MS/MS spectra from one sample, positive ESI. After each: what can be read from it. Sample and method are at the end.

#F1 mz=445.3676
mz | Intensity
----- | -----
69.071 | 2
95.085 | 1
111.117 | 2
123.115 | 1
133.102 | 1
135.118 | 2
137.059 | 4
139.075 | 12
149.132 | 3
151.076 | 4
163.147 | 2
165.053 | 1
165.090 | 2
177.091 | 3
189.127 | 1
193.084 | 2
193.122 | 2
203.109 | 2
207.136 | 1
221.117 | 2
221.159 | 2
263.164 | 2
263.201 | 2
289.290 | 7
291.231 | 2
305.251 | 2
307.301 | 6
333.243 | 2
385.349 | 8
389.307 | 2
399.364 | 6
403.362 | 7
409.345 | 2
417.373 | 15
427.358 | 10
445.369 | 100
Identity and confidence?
Composition C29H49O3+; not identified further. Estimated probability 0.97. Observed at 5.0 min.
Peak assignments: 69.071: C5H9+; 95.085: C7H11+; 111.117: C8H15+; 133.102: C10H13+; 135.118: C10H15+; 137.059: C8H9O2+; 139.075: C8H11O2+; 149.132: C11H17+; 151.076: C9H11O2+; 163.147: C12H19+; 165.053: C9H9O3+; 165.090: C10H13O2+; 177.091: C11H13O2+; 189.127: C13H17O+; 193.084: C11H13O3+; 193.122: C12H17O2+; 207.136: C13H19O2+; 221.117: C13H17O3+; 263.164: C16H23O3+; 263.201: C17H27O2+; 289.290: C21H37+; 291.231: C19H31O2+; 307.301: C21H39O+; 333.243: C21H33O3+; 385.349: C27H45O+ loss of C2H4O2; 389.307: C25H41O3+ loss of C4H8; 399.364: C28H47O+ loss of CH2O2; 409.345: C29H45O+ loss of 2 H2O; 417.373: C28H49O2+ loss of CO; 427.358: C29H47O2+ loss of H2O; 445.369: C29H49O3+ precursor

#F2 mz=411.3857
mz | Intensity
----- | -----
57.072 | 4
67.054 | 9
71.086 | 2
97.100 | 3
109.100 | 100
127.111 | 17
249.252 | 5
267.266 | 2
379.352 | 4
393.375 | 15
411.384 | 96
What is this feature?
Composition C26H51O3+; not identified further. Estimated probability 1.00. Observed at 4.6 min.
Peak assignments: 67.054: C5H7+; 109.100: C8H13+; 127.111: C8H15O+; 393.375: C26H49O2+ loss of H2O; 411.384: C26H51O3+ precursor

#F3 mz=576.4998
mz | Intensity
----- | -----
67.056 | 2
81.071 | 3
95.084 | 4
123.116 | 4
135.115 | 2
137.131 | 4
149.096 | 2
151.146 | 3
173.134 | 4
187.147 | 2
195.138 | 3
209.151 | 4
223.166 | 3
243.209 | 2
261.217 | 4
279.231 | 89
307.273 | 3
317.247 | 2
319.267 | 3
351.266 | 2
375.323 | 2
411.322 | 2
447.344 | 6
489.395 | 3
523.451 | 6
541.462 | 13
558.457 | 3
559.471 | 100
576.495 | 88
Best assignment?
Ion C36H66NO4+, likely [M+NH4]+ of C36H62O4; structure open. Class: Fatty Acyls. Estimated probability 0.97. Observed at 3.9 min.
Peak assignments: 279.231: C18H31O2+; 447.344: C28H47O4+; 523.451: C36H59O2+ loss of 2 H2O + NH3; 541.462: C36H61O3+ loss of H2O + NH3; 559.471: C36H63O4+ loss of NH3; 576.495: C36H66NO4+ precursor

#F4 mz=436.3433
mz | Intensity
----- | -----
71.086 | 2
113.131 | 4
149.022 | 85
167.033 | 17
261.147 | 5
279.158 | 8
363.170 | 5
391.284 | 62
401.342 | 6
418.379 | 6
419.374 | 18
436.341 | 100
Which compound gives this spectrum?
Ion C26H46NO4+, likely [M+NH4]+ of C26H42O4; structure open. Class: Benzene and substituted derivatives. Estimated probability 0.93. Observed at 3.6 min.
Peak assignments: 113.131: C8H17+; 149.022: C8H5O3+; 167.033: C8H7O4+; 279.158: C16H23O4+; 391.284: C24H39O4+ loss of C2H7N; 436.341: C26H46NO4+ precursor

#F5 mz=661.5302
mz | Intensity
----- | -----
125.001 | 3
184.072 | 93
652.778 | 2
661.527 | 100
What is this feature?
Lipid: SM 31:1;O2 (C36H73N2O6P, [M+H]+). Observed at 4.7 min.
Peak assignments: 184.072: C5H15NO4P+; 661.527: C36H74N2O6P+ precursor

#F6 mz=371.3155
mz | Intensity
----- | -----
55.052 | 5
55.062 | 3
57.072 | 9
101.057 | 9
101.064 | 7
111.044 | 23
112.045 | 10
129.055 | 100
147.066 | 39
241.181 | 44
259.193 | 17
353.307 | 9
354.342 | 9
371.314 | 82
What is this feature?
Ion C22H43O4+, likely [M+H]+ of C22H42O4; structure open. Class: Fatty Acyls. Estimated probability 0.97. Observed at 3.7 min.
Peak assignments: 111.044: C6H7O2+; 129.055: C6H9O3+; 147.066: C6H11O4+; 241.181: C14H25O3+; 353.307: C22H41O3+ loss of H2O; 371.314: C22H43O4+ precursor
Candidates for C22H42O4 [M+H]+, with the chance of each: Di(2-ethylhexyl) adipate, CCCCC(CC)COC(=O)CCCCC(=O)OCC(CC)CCCC, p=0.30; Dioctyl adipate, CCCCCCCCOC(=O)CCCCC(=O)OCCCCCCCC, p=0.12; bis(6-methylheptyl) hexanedioate, CC(C)CCCCCOC(=O)CCCCC(=O)OCCCCCC(C)C, p=0.04; other, p=0.54

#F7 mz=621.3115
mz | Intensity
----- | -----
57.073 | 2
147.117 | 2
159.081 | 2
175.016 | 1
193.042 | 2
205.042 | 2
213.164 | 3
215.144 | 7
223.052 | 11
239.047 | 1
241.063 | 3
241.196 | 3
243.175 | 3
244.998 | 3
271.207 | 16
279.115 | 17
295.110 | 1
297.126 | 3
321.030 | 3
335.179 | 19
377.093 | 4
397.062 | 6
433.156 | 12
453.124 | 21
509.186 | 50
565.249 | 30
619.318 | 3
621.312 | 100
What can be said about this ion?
Ion C33H51O7P2+, likely [M+H]+ of C33H50O7P2; structure open. Class: Benzene and substituted derivatives. Estimated probability 0.96. Observed at 4.8 min.
Peak assignments: 147.117: C11H15+; 159.081: C11H11O+; 213.164: C16H21+; 215.144: C15H19O+; 223.052: C11H12O3P+; 241.196: C18H25+; 243.175: C17H23O+; 271.207: C19H27O+; 377.093: C15H23O7P2+; 397.062: C17H19O7P2+; 433.156: C19H31O7P2+; 453.124: C21H27O7P2+; 509.186: C25H35O7P2+; 565.249: C29H43O7P2+ loss of C4H8; 621.312: C33H51O7P2+ precursor
Candidates for C33H50O7P2 [M+H]+, with the chance of each: CC(C)(C)c1ccc(OP2OCC3(CO2)COP(=O)(Oc2ccc(C(C)(C)C)cc2C(C)(C)C)OC3)c(C(C)(C)C)c1, p=0.30; CC(C)(C)c1ccc(OP2(=O)OCC3(CO2)COP(=O)(c2ccc(C(C)(C)C)cc2C(C)(C)C)OC3)c(C(C)(C)C)c1 (in silico), p=0.04; other, p=0.66

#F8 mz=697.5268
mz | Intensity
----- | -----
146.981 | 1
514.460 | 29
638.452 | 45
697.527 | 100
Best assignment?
Lipid SM 32:1;O2 (C37H75N2O6P, [M+Na]+); chains and positions are not fixed. Estimated probability 0.97. Observed at 5.1 min.
Peak assignments: 638.452: C34H66NNaO6P+ loss of C3H9N; 697.527: C37H75N2NaO6P+ precursor

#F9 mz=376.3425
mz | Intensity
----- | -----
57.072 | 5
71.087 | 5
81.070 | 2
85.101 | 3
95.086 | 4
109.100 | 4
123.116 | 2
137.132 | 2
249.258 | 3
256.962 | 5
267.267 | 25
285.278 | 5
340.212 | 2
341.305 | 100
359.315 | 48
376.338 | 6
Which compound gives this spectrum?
Ion C21H46NO4+, likely [M+NH4]+ of C21H42O4; structure open. Class: Glycerolipids. Estimated probability 1.00. Observed at 3.7 min.
Peak assignments: 267.267: C18H35O+; 285.278: C18H37O2+ loss of C3H9NO2; 341.305: C21H41O3+ loss of H2O + NH3; 359.315: C21H43O4+ loss of NH3; 376.338: C21H46NO4+ precursor

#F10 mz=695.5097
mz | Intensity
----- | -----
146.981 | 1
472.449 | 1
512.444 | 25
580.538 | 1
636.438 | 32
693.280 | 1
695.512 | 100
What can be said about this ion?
Ion C37H73N2NaO6P+, likely [M+Na]+ of C37H73N2O6P; structure open. Class: Sphingolipids. Estimated probability 0.99. Observed at 4.5 min.
Peak assignments: 636.438: C34H64NNaO6P+ loss of C3H9N; 695.512: C37H73N2NaO6P+ precursor

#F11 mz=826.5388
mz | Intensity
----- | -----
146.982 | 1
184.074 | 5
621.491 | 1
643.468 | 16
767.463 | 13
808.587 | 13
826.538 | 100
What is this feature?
Ion C46H78NNaO8P+, likely [M+Na]+ of C46H78NO8P; structure open. Class: Glycerophospholipids. Estimated probability 0.99. Observed at 5.6 min.
Peak assignments: 146.982: C2H5NaO4P+; 767.463: C43H69NaO8P+ loss of C3H9N; 826.538: C46H78NNaO8P+ precursor

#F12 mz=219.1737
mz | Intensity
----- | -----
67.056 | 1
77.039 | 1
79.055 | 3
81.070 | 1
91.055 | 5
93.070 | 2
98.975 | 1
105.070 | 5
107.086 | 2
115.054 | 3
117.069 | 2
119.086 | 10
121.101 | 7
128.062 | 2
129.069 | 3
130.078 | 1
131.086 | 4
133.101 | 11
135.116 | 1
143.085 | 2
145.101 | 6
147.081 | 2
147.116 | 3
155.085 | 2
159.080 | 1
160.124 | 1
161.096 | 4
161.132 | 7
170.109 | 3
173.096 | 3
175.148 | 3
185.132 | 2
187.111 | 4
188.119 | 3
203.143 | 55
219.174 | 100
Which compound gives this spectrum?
Composition C15H23O+; not identified further. Estimated probability 1.00. Observed at 5.7 min.
Peak assignments: 79.055: C6H7+; 91.055: C7H7+; 105.070: C8H9+; 115.054: C9H7+; 117.069: C9H9+; 119.086: C9H11+; 121.101: C9H13+ loss of C6H10O; 131.086: C10H11+ loss of C5H12O; 133.101: C10H13+ loss of C5H10O; 145.101: C11H13+ loss of C4H10O; 147.116: C11H15+ loss of C4H8O; 161.096: C11H13O+ loss of C4H10; 161.132: C12H17+ loss of C3H6O; 175.148: C13H19+ loss of C2H4O; 203.143: C14H19O+ loss of CH4; 219.174: C15H23O+ precursor

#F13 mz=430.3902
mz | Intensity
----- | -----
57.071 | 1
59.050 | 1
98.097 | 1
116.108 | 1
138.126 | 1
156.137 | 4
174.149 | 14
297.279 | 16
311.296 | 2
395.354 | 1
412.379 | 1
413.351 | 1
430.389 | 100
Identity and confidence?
Ion C25H52NO4+, likely [M+H]+ of C25H51NO4; structure open. Class: Fatty Acyls. Estimated probability 0.97. Observed at 4.3 min.
Peak assignments: 59.050: C3H7O+; 98.097: C6H12N+; 156.137: C9H18NO+; 174.149: C9H20NO2+; 297.279: C19H37O2+; 311.296: C20H39O2+; 395.354: C25H47O3+ loss of H2O + NH3; 412.379: C25H50NO3+ loss of H2O; 430.389: C25H52NO4+ precursor
Candidates for C25H51NO4 [M+H]+, with the chance of each: CCCCCCCCCCCCCCCC(=O)OC(C)CN(CC(C)O)CC(C)O (in silico), p=0.17; other, p=0.83

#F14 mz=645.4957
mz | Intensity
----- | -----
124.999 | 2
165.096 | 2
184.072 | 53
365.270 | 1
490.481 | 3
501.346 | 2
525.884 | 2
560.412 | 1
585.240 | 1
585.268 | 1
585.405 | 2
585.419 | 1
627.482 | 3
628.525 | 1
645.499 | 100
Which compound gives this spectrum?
Level 3: SM 30:2;O2 | C35H69N2O6P | [M+H]+. Observed at 3.8 min.
Peak assignments: 184.072: C5H15NO4P+; 627.482: C35H68N2O5P+ loss of H2O; 645.499: C35H70N2O6P+ precursor

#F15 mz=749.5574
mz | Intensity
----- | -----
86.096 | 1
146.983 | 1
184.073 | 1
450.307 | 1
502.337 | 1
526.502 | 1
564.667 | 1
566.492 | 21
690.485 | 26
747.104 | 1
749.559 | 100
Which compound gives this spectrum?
Ion C41H79N2NaO6P+, likely [M+Na]+ of C41H79N2O6P; structure open. Class: Sphingolipids. Estimated probability 0.99. Observed at 5.7 min.
Peak assignments: 690.485: C38H70NNaO6P+ loss of C3H9N; 749.559: C41H79N2NaO6P+ precursor

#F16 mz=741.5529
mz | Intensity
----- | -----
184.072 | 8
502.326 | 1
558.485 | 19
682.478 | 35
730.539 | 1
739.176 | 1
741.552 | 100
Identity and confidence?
Ion C39H79N2NaO7P+, likely [M+Na]+ of C39H79N2O7P; structure open. Estimated probability 0.96. Observed at 5.7 min.
Peak assignments: 682.478: C36H70NNaO7P+ loss of C3H9N; 741.552: C39H79N2NaO7P+ precursor

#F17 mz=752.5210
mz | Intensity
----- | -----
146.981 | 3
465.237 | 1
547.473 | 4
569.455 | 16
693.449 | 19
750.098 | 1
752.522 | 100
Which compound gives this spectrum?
Ion C40H76NNaO8P+, likely [M+Na]+ of C40H76NO8P; structure open. Estimated probability 0.98. Observed at 5.7 min.
Peak assignments: 146.981: C2H5NaO4P+; 693.449: C37H67NaO8P+ loss of C3H9N; 752.522: C40H76NNaO8P+ precursor

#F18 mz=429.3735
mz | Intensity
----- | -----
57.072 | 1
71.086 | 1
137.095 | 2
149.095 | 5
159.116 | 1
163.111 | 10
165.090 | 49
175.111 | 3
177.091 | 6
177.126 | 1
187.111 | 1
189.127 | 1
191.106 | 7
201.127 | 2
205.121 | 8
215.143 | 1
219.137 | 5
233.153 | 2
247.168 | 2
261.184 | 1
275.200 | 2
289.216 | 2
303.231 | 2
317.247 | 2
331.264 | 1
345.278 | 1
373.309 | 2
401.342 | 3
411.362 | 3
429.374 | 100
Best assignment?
Composition C29H49O2+; not identified further. Class: Prenol lipids. Estimated probability 0.99. Observed at 5.5 min.
Peak assignments: 137.095: C9H13O+; 149.095: C10H13O+; 163.111: C11H15O+; 165.090: C10H13O2+; 175.111: C12H15O+; 177.091: C11H13O2+; 191.106: C12H15O2+; 201.127: C14H17O+; 205.121: C13H17O2+; 219.137: C14H19O2+; 233.153: C15H21O2+; 289.216: C19H29O2+; 303.231: C20H31O2+; 401.342: C27H45O2+ loss of C2H4; 411.362: C29H47O+ loss of H2O; 429.374: C29H49O2+ precursor

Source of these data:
Preparation in this study: Serum lipid extraction.
Method: LC-QTOF positive mode
Run type: pooled QC
Study: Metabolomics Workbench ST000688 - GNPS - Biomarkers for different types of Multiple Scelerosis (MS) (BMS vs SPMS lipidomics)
